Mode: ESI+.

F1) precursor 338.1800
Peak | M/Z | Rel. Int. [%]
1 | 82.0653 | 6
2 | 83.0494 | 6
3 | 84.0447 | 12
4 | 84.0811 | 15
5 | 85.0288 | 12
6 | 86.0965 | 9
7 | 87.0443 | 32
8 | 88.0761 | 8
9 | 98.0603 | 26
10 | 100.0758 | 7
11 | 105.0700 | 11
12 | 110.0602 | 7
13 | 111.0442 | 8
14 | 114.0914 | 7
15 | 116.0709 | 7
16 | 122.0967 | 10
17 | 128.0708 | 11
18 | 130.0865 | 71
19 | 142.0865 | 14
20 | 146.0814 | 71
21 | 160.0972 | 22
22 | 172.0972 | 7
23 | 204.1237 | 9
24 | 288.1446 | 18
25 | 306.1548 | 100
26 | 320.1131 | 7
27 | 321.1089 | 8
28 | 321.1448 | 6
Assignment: C14H28NO8+; most likely C14H27NO8 as [M+H]+. No structure assigned. Likely class: Organooxygen compounds. Confidence 0.98. RT = 2.1 min

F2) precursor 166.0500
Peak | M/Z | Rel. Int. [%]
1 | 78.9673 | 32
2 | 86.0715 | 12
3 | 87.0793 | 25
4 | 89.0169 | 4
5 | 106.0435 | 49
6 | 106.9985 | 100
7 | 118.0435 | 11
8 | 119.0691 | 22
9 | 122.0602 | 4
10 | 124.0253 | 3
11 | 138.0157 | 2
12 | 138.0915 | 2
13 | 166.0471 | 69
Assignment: No confident match or formula. RT = 2.2 min

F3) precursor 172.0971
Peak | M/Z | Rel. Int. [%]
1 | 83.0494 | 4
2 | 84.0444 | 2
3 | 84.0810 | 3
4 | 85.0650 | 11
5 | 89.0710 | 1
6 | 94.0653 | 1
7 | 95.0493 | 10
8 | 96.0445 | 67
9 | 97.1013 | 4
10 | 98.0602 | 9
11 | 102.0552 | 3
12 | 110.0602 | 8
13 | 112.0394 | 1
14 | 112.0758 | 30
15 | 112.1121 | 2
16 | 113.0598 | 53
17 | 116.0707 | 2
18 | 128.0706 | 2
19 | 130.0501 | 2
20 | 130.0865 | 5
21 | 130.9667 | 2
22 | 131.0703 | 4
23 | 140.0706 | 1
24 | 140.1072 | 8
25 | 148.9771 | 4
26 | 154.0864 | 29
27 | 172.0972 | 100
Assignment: The ion is C8H14NO3+. Confidence 0.99. RT = 2.2 min

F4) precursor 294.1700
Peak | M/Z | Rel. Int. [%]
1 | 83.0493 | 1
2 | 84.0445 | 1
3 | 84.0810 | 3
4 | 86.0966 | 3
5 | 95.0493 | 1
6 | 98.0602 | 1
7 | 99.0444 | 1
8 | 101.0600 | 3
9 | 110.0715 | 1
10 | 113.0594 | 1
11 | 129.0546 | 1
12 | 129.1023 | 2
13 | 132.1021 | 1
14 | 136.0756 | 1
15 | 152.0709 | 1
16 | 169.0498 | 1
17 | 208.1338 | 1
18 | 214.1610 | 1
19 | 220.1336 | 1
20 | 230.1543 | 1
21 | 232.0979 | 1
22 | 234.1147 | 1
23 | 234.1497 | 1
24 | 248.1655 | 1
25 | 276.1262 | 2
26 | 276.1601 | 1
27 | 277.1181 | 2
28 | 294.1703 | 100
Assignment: The ion is C16H24NO4+. Confidence 0.99. RT = 2.2 min

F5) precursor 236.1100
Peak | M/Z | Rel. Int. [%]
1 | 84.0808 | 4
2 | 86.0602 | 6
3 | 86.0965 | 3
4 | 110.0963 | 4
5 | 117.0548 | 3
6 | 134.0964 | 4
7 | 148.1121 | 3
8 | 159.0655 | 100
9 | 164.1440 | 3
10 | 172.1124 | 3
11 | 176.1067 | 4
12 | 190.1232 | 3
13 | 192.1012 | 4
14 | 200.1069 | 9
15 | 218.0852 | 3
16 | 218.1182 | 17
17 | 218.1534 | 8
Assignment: No annotation. RT = 2.2 min

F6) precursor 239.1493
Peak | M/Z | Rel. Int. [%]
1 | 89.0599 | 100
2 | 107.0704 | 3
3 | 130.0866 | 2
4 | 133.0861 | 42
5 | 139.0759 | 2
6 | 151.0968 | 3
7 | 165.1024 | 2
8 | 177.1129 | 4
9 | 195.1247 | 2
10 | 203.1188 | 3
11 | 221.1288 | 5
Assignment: The ion is C10H23O6+. May be an in-source fragment. Confidence 1.00. RT = 2.2 min

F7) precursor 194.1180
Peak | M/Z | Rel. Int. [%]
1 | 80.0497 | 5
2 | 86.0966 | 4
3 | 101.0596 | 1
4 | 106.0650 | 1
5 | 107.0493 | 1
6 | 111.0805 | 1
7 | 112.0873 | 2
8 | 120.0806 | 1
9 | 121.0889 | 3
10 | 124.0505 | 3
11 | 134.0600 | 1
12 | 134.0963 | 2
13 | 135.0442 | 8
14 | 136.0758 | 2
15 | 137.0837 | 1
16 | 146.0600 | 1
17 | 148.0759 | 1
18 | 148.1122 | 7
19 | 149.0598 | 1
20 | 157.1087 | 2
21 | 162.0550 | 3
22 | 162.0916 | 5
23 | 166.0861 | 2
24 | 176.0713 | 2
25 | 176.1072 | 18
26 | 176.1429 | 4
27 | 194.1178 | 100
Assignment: C11H16NO2+; most likely C11H15NO2 as [M+H]+. No structure assigned. Confidence 0.90. RT = 2.3 min

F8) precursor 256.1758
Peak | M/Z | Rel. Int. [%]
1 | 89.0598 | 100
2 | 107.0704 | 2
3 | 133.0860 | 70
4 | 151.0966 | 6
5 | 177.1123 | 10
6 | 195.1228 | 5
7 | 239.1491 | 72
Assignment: Best structure, with high confidence: pentaethylene glycol, OCCOCCOCCOCCOCCO (C10H22O6, [M+NH4]+). Confidence 0.91. RT = 2.3 min.
Candidates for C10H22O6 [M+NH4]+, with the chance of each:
  pentaethylene glycol, OCCOCCOCCOCCOCCO: 91%
  none of these: 9%

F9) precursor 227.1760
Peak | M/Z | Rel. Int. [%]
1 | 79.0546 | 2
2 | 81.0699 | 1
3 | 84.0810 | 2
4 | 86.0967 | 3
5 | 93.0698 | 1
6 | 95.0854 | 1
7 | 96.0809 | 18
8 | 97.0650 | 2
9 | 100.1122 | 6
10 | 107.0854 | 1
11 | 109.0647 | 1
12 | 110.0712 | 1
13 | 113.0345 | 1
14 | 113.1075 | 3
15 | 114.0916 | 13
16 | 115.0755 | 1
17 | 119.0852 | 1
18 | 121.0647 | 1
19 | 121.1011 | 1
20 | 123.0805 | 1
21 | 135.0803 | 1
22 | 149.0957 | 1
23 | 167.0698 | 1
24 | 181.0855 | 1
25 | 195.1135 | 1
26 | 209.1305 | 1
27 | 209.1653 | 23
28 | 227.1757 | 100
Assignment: The ion is C12H23N2O2+. Confidence 0.99. RT = 2.4 min

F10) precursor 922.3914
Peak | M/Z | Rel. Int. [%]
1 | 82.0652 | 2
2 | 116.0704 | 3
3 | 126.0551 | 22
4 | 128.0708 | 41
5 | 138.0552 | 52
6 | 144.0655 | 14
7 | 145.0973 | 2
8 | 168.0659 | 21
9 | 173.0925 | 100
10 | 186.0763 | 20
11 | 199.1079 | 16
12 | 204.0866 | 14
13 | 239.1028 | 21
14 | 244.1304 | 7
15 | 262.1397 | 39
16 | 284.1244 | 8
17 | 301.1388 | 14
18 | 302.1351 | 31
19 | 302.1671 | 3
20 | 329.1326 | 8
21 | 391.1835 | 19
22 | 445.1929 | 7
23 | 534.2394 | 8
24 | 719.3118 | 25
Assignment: [M+H]+ of C37H59N7O20. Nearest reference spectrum (NAG)(anNAM)-AemA, CC(=O)NC1C(OC2C3COC(O3)C(NC(C)=O)C2OC(C)C(=O)NC(C)C(=O)NC(CCC(=O)NC(CCCC(N)C(=O)O)C(=O)NC(C)C(=O)O)C(=O)O)OC(CO)C(O)C1O; the fit is partial, so an isomer is as likely. RT = 2.4 min

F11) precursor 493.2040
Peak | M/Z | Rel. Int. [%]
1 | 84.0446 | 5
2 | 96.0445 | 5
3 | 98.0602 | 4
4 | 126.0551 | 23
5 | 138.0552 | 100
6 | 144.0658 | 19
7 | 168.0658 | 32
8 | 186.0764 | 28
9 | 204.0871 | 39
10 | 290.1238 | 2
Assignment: The ion is C20H33N2O12+. Confidence 1.00. RT = 2.5 min

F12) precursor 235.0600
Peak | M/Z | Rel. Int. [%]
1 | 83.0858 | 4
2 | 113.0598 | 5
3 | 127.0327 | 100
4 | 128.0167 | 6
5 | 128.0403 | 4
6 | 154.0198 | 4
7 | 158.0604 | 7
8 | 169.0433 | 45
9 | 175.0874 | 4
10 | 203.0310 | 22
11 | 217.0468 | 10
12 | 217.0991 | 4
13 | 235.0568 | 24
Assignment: Unknown. RT = 2.5 min

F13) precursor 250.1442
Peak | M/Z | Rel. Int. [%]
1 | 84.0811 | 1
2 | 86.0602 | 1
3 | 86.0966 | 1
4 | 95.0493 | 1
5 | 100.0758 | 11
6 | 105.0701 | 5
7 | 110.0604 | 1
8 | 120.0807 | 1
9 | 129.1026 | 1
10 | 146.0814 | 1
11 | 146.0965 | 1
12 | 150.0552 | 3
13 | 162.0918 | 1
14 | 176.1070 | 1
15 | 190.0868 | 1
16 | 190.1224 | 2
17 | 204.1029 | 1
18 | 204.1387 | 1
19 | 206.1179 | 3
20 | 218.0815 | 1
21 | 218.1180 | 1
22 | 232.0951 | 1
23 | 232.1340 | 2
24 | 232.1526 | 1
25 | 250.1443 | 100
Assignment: The ion is C14H20NO3+. Confidence 1.00. RT = 2.5 min

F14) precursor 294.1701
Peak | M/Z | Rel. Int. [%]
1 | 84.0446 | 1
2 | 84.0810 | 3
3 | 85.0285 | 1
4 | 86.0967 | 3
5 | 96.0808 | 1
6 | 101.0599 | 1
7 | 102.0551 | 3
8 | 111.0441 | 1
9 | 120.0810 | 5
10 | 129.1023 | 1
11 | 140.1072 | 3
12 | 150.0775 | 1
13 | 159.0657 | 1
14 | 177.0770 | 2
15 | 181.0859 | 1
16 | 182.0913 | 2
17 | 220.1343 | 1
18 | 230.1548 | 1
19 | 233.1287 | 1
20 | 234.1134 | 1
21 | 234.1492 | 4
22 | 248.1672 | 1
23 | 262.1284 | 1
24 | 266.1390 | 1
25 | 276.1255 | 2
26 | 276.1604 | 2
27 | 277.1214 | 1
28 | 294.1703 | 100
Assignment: The ion is C16H24NO4+. Confidence 0.94. RT = 2.6 min

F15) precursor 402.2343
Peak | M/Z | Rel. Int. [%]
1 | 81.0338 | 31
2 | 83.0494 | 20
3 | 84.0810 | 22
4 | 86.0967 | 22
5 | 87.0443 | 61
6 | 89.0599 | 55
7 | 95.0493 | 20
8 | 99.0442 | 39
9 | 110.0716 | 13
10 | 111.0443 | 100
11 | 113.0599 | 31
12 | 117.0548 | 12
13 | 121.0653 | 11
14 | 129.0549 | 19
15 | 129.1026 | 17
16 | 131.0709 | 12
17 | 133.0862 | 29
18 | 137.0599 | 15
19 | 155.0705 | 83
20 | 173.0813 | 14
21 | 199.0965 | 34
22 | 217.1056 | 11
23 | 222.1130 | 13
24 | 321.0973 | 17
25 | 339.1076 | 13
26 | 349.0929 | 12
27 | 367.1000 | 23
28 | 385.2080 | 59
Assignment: The ion is C16H36NO10+. Confidence 0.99. RT = 2.6 min

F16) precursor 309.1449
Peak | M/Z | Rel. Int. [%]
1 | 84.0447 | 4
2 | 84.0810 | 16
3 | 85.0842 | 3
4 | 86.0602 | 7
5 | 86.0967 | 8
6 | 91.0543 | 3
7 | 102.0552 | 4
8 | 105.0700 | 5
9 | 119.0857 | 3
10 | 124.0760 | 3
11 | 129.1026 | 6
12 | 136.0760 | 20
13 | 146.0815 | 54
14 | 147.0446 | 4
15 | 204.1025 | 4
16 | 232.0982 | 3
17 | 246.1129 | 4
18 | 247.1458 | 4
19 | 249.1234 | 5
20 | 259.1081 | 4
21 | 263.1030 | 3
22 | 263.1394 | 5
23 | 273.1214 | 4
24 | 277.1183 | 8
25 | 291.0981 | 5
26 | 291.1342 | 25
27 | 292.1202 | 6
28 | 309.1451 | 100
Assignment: C15H21N2O5+; most likely C15H20N2O5 as [M+H]+. No structure assigned. Likely class: Carboxylic acids and derivatives. Confidence 0.83. RT = 2.6 min

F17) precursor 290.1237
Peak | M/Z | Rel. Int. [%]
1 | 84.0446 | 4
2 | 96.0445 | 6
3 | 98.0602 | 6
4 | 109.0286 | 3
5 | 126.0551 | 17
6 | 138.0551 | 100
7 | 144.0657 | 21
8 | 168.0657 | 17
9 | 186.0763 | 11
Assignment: The ion is C12H20NO7+. Confidence 1.00. RT = 2.6 min

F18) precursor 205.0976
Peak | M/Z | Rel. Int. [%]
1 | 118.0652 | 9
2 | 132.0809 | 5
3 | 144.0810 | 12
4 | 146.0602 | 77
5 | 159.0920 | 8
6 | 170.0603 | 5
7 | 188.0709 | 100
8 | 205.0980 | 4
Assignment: Level 2: Tryptophan | C11H12N2O2 | [M+H]+ | NC(Cc1c[nH]c2ccccc12)C(=O)O The isomer O=C(O)CNCc1c[nH]c2ccccc12 fits about as well. RT = 2.6 min

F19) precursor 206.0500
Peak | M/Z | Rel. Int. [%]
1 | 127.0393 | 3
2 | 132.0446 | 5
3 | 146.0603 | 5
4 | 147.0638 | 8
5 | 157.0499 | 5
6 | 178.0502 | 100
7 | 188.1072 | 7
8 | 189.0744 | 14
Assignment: Unassigned. RT = 2.6 min

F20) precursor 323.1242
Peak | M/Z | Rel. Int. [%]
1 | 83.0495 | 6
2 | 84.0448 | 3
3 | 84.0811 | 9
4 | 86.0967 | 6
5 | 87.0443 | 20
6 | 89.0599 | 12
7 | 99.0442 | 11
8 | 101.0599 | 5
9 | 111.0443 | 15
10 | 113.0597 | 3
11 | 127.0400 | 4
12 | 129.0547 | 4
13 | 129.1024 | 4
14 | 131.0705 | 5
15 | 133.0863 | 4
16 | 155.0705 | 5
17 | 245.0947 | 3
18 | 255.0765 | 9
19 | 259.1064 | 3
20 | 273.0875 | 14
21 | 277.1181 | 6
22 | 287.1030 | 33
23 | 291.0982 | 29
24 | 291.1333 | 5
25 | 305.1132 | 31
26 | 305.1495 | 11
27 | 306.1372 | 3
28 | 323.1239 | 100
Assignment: The ion is C15H19N2O6+. Confidence 1.00. RT = 2.7 min

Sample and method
Source given for the study: environmental samples
Acquired on: Q Exactive
Study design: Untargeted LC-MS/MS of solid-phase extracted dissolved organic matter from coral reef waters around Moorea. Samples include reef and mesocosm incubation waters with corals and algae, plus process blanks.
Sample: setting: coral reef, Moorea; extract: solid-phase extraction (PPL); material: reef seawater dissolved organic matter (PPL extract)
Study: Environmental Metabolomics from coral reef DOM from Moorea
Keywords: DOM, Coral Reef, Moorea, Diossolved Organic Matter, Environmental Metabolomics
